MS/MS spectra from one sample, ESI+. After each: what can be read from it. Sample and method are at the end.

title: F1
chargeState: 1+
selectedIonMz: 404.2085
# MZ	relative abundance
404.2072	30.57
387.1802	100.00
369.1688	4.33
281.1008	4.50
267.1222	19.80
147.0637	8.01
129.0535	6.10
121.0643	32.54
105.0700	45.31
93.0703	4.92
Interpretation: Ion C22H30NO6+, likely [M+NH4]+ of C22H26O6; structure open. Estimated probability 0.99. RT 31 s.
Peak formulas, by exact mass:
- m/z 93.0703 C7H9+
- m/z 105.0700 C8H9+
- m/z 121.0643 C8H9O+
- m/z 267.1222 C14H19O5+
- m/z 281.1008 C14H17O6+
- m/z 369.1688 C22H25O5+ loss of H2O + NH3
- m/z 387.1802 C22H27O6+ loss of NH3
- m/z 404.2072 C22H30NO6+ (precursor)
Structure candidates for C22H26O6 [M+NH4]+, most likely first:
- Cc1ccc(C2OC3COC(c4ccc(C)cc4)OC3C(C(O)CO)O2)cc1, p=0.47
- Cc1cccc(C2OC3COC(c4cccc(C)c4)OC3C(C(O)CO)O2)c1, p=0.06
- Cc1ccccc1C1OC2COC(c3ccccc3C)OC2C(C(O)CO)O1, p=0.05
- Cc1ccc(C2OCC(C3OC(c4ccc(C)cc4)OC3C(O)CO)O2)cc1, p=0.04
- other, p=0.38

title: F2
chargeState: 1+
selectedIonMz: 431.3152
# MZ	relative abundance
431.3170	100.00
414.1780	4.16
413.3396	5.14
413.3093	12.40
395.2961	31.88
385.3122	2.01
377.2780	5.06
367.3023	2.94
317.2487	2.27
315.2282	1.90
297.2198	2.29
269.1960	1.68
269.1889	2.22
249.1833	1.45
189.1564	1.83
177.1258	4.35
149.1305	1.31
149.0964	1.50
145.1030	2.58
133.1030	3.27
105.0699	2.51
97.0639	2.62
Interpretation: The ion is C27H43O4+. Estimated probability 0.99. RT 46 s.
Peak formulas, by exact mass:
- m/z 97.0639 C6H9O+
- m/z 105.0699 C8H9+
- m/z 149.0964 C10H13O+
- m/z 269.1889 C19H25O+
- m/z 317.2487 C21H33O2+
- m/z 367.3023 C26H39O+ loss of CH2O2 + H2O
- m/z 385.3122 C26H41O2+ loss of CH2O2
- m/z 395.2961 C27H39O2+ loss of 2 H2O
- m/z 413.3093 C27H41O3+ loss of H2O
- m/z 431.3170 C27H43O4+ (precursor)

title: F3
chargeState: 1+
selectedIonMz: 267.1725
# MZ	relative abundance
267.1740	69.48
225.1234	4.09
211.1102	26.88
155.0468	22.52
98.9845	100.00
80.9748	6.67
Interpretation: Tributyl phosphate, CCCCOP(=O)(OCCCC)OCCCC; C12H27O4P, [M+H]+. No standard was run. Class: Organic phosphoric acids and derivatives. Estimated probability 0.90. RT 66 s.
Peak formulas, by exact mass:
- m/z 80.9748 H2O3P+
- m/z 98.9845 H4O4P+
- m/z 155.0468 C4H12O4P+
- m/z 211.1102 C8H20O4P+ loss of C4H8
- m/z 267.1740 C12H28O4P+ (precursor)
Structure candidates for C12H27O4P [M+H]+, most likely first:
- Tributyl phosphate, CCCCOP(=O)(OCCCC)OCCCC, p=0.90
- other, p=0.10

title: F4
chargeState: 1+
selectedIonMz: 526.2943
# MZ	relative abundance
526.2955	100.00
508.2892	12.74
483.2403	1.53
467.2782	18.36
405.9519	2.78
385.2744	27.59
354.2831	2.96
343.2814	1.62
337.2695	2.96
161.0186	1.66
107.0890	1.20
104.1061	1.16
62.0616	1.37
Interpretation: Level 3: LPE 22:6 | C27H44NO7P | [M+H]+. RT 76 s.
Peak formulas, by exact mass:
- m/z 385.2744 C25H37O3+
- m/z 467.2782 C25H42NO5P+•
- m/z 526.2955 C27H45NO7P+ (precursor)

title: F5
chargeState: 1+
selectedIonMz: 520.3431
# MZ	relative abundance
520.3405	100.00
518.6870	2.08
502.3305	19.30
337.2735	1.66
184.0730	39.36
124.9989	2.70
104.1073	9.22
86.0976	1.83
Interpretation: Fragments are those of a lysophosphatidylcholine. Mass fits LPC 18:2, C26H50NO7P, as [M+H]+. RT 79 s.
Peak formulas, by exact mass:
- m/z 86.0976 C5H12N+
- m/z 104.1073 C5H14NO+
- m/z 184.0730 C5H15NO4P+
- m/z 337.2735 C21H37O3+
- m/z 502.3305 C26H49NO6P+ loss of H2O
- m/z 520.3405 C26H51NO7P+ (precursor)

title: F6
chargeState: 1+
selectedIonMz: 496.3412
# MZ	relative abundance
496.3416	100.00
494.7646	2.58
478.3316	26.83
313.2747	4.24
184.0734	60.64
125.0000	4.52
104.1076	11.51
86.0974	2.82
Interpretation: Fragments are those of a lysophosphatidylcholine. Mass fits LPC 16:0, C24H50NO7P, as [M+H]+. RT 91 s.
Peak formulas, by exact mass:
- m/z 86.0974 C5H12N+
- m/z 104.1076 C5H14NO+
- m/z 125.0000 C2H6O4P+
- m/z 184.0734 C5H15NO4P+
- m/z 313.2747 C19H37O3+
- m/z 478.3316 C24H49NO6P+ loss of H2O
- m/z 496.3416 C24H51NO7P+ (precursor)

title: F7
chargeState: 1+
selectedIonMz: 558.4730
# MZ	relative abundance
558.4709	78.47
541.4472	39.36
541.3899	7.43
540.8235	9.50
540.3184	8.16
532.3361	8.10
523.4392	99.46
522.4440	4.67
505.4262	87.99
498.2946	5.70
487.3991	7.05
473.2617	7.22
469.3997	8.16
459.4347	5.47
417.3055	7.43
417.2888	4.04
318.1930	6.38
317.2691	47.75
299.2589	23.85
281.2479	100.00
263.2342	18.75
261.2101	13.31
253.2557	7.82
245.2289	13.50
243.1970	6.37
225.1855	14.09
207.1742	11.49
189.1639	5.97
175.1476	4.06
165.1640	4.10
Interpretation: Tentative composition C32H64NO6+. Estimated probability 0.89. RT 112 s.
Peak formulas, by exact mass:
- m/z 165.1640 C12H21+
- m/z 175.1476 C13H19+
- m/z 189.1639 C14H21+
- m/z 207.1742 C14H23O+
- m/z 225.1855 C14H25O2+
- m/z 243.1970 C14H27O3+
- m/z 245.2289 C18H29+
- m/z 261.2101 C17H27NO+•
- m/z 281.2479 C18H33O2+
- m/z 299.2589 C18H35O3+
- m/z 317.2691 C18H37O4+
- m/z 318.1930 C15H28NO6+
- m/z 487.3991 C28H55O6+ loss of C4H9N
- m/z 505.4262 C32H57O4+ loss of 2 H2O + NH3
- m/z 523.4392 C32H59O5+ loss of H2O + NH3
- m/z 541.4472 C32H61O6+ loss of NH3
- m/z 558.4709 C32H64NO6+ (precursor)

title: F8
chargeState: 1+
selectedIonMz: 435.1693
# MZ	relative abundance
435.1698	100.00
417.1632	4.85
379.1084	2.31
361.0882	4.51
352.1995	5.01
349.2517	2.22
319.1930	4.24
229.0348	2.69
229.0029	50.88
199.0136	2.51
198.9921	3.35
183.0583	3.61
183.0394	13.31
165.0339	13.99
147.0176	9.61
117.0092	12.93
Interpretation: Ion C19H33O7P2+, likely [M+H]+ of C19H32O7P2; structure open. Class: Benzene and substituted derivatives. Estimated probability 0.91. RT 114 s.
Peak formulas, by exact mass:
- m/z 198.9921 C4H9O5P2+
- m/z 229.0029 C5H11O6P2+
- m/z 319.1930 C19H27O4+
- m/z 379.1084 C15H25O7P2+ loss of C4H8
- m/z 417.1632 C19H31O6P2+ loss of H2O
- m/z 435.1698 C19H33O7P2+ (precursor)
Structure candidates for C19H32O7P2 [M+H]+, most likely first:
- CC(C)(C)c1ccc(OP2OCC(CO)(COP(O)O)CO2)c(C(C)(C)C)c1 (in silico), p=0.20
- other, p=0.80

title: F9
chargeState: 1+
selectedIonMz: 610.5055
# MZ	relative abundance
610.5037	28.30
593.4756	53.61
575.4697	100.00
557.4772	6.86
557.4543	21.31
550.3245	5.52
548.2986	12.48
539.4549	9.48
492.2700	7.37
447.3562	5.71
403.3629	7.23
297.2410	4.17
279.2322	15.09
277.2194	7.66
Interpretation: Ion C36H68NO6+, likely [M+NH4]+ of C36H64O6; structure open. Estimated probability 0.95. RT 115 s.
Peak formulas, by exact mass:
- m/z 279.2322 C18H31O2+
- m/z 297.2410 C18H33O3+
- m/z 557.4543 C36H61O4+ loss of 2 H2O + NH3
- m/z 557.4772 C33H65O6+ loss of C3H3N
- m/z 575.4697 C36H63O5+ loss of H2O + NH3
- m/z 593.4756 C36H65O6+ loss of NH3
- m/z 610.5037 C36H68NO6+ (precursor)

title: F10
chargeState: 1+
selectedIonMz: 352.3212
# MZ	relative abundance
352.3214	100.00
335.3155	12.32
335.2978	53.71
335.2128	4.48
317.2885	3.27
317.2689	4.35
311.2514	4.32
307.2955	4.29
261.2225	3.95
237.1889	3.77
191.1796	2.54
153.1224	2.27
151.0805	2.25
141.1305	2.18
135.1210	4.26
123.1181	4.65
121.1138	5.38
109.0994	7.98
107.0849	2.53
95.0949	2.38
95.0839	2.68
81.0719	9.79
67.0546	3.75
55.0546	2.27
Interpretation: The ion is C22H42NO2+. Estimated probability 0.98. RT 142 s.
Peak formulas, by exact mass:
- m/z 55.0546 C4H7+
- m/z 67.0546 C5H7+
- m/z 107.0849 C8H11+
- m/z 123.1181 C9H15+
- m/z 191.1796 C14H23+
- m/z 335.2978 C22H39O2+ loss of NH3
- m/z 352.3214 C22H42NO2+ (precursor)

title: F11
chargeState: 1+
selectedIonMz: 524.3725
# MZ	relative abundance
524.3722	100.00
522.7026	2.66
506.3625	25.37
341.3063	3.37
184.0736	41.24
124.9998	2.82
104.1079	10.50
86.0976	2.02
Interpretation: lysophosphatidylcholine; LPC 18:0; C26H54NO7P; [M+H]+. RT 143 s.
Peak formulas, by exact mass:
- m/z 86.0976 C5H12N+
- m/z 104.1079 C5H14NO+
- m/z 124.9998 C2H6O4P+
- m/z 184.0736 C5H15NO4P+
- m/z 341.3063 C21H41O3+
- m/z 506.3625 C26H53NO6P+ loss of H2O
- m/z 524.3722 C26H55NO7P+ (precursor)

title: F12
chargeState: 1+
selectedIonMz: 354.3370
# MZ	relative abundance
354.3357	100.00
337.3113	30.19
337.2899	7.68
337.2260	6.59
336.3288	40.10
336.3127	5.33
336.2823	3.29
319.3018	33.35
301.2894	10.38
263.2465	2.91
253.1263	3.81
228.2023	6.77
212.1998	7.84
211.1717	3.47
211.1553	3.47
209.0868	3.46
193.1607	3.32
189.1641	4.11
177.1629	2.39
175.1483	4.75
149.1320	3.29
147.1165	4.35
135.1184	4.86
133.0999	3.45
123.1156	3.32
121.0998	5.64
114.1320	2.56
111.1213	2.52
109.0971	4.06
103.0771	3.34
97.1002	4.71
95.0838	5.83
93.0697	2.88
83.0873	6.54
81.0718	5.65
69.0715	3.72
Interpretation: The ion is C22H44NO2+. Estimated probability 1.00. RT 158 s.
Peak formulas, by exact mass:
- m/z 93.0697 C7H9+
- m/z 135.1184 C10H15+
- m/z 147.1165 C11H15+
- m/z 149.1320 C11H17+
- m/z 175.1483 C13H19+
- m/z 177.1629 C13H21+
- m/z 189.1641 C14H21+
- m/z 193.1607 C13H21O+
- m/z 301.2894 C22H37+ loss of 2 H2O + NH3
- m/z 319.3018 C22H39O+ loss of H2O + NH3
- m/z 336.3288 C22H42NO+ loss of H2O
- m/z 337.3113 C22H41O2+ loss of NH3
- m/z 354.3357 C22H44NO2+ (precursor)

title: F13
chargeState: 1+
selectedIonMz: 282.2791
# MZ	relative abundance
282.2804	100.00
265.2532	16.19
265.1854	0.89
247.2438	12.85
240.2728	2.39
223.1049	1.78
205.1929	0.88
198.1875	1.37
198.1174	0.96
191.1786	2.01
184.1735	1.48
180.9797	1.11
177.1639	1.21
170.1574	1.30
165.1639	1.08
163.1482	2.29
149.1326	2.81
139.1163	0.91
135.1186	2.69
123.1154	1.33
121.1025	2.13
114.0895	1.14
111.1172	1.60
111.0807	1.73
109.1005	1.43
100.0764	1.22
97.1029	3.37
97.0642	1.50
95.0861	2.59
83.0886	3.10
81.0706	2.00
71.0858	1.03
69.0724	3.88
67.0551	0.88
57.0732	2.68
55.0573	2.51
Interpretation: The ion is C18H36NO+. Class: Fatty Acyls. Estimated probability 1.00. RT 160 s.
Peak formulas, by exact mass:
- m/z 67.0551 C5H7+
- m/z 71.0858 C5H11+
- m/z 81.0706 C6H9+
- m/z 95.0861 C7H11+
- m/z 97.0642 C6H9O+
- m/z 100.0764 C5H10NO+
- m/z 109.1005 C8H13+
- m/z 111.0807 C7H11O+
- m/z 111.1172 C8H15+
- m/z 121.1025 C9H13+
- m/z 149.1326 C11H17+
- m/z 165.1639 C12H21+
- m/z 247.2438 C18H31+ loss of H2O + NH3
- m/z 265.2532 C18H33O+ loss of NH3
- m/z 282.2804 C18H36NO+ (precursor)

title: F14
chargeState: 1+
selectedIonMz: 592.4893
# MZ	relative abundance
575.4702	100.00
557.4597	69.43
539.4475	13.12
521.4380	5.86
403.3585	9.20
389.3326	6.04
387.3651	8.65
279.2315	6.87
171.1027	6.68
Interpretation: Ion C36H66NO5+, likely [M+NH4]+ of C36H62O5; structure open. Estimated probability 0.91. RT 161 s.
Peak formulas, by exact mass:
- m/z 171.1027 C9H15O3+
- m/z 279.2315 C18H31O2+
- m/z 387.3651 C27H47O+
- m/z 403.3585 C27H47O2+
- m/z 521.4380 C36H57O2+ loss of H9NO3
- m/z 539.4475 C36H59O3+ loss of 2 H2O + NH3
- m/z 557.4597 C36H61O4+ loss of H2O + NH3
- m/z 575.4702 C36H63O5+ loss of NH3

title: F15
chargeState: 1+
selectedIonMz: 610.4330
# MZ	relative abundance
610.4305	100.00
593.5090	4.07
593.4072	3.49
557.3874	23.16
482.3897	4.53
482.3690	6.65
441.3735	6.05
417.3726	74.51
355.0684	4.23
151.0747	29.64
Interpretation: Ion C34H60NO8+, likely [M+NH4]+ of C34H56O8; structure open. Class: Prenol lipids. Estimated probability 0.98. RT 172 s.
Peak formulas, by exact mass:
- m/z 151.0747 C9H11O2+
- m/z 417.3726 C28H49O2+
- m/z 441.3735 C30H49O2+
- m/z 482.3690 C24H52NO8+
- m/z 557.3874 C34H53O6+ loss of 2 H2O + NH3
- m/z 593.4072 C34H57O8+ loss of NH3
- m/z 610.4305 C34H60NO8+ (precursor)
Structure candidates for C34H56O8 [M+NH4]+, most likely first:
- Cc1c(OC2OC(C(=O)O)C(O)C(O)C2O)cc2c(c1C)OC(C)(CCCC(C)CCCC(C)CCCC(C)C)CC2 (in silico), p=0.19
- other, p=0.81

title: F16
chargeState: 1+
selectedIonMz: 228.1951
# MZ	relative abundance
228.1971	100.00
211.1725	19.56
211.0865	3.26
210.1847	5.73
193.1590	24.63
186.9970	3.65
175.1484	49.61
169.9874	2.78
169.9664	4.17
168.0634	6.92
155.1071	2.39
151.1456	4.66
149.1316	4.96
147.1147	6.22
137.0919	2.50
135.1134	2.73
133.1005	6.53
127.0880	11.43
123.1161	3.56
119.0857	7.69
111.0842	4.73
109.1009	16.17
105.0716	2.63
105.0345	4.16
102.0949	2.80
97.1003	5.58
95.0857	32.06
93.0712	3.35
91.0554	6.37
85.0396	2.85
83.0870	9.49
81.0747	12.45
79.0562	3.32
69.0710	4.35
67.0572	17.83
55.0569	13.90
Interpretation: Ion C13H26NO2+, likely [M+H]+ of C13H25NO2; structure open. Class: Fatty Acyls. Estimated probability 0.94. RT 181 s.
Peak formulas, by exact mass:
- m/z 69.0710 C5H9+
- m/z 83.0870 C6H11+
- m/z 91.0554 C7H7+
- m/z 93.0712 C7H9+
- m/z 95.0857 C7H11+
- m/z 97.1003 C7H13+
- m/z 109.1009 C8H13+
- m/z 119.0857 C9H11+
- m/z 123.1161 C9H15+
- m/z 133.1005 C10H13+ loss of C3H13NO2
- m/z 155.1071 C9H15O2+ loss of C4H11N
- m/z 175.1484 C13H19+ loss of 2 H2O + NH3
- m/z 193.1590 C13H21O+ loss of H2O + NH3
- m/z 210.1847 C13H24NO+ loss of H2O
- m/z 228.1971 C13H26NO2+ (precursor)
Structure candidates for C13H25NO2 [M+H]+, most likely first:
- 13-aminotridec-8-enoic acid, NCCCCC=CCCCCCCC(=O)O, p=0.22
- other, p=0.78

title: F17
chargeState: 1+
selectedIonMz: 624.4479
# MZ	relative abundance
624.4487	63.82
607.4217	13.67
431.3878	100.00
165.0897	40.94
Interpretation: Ion C35H62NO8+, likely [M+NH4]+ of C35H58O8; structure open. Class: Prenol lipids. Estimated probability 1.00. RT 186 s.
Peak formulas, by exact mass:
- m/z 431.3878 C29H51O2+
- m/z 607.4217 C35H59O8+ loss of NH3
- m/z 624.4487 C35H62NO8+ (precursor)
Structure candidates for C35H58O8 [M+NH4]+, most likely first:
- Cc1c(C)c2c(c(C)c1OC1OC(C(=O)O)C(O)C(O)C1O)CCC(C)(CCCC(C)CCCC(C)CCCC(C)C)O2 (in silico), p=0.23
- other, p=0.77

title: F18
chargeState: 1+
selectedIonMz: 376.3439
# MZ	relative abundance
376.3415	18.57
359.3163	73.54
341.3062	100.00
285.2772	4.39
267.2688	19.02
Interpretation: Ion C21H46NO4+, likely [M+NH4]+ of C21H42O4; structure open. Class: Glycerolipids. Estimated probability 1.00. RT 220 s.
Peak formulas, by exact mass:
- m/z 267.2688 C18H35O+
- m/z 341.3062 C21H41O3+ loss of H2O + NH3
- m/z 359.3163 C21H43O4+ loss of NH3
- m/z 376.3415 C21H46NO4+ (precursor)

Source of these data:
Organism: Homo sapiens
Material: plasma
Title: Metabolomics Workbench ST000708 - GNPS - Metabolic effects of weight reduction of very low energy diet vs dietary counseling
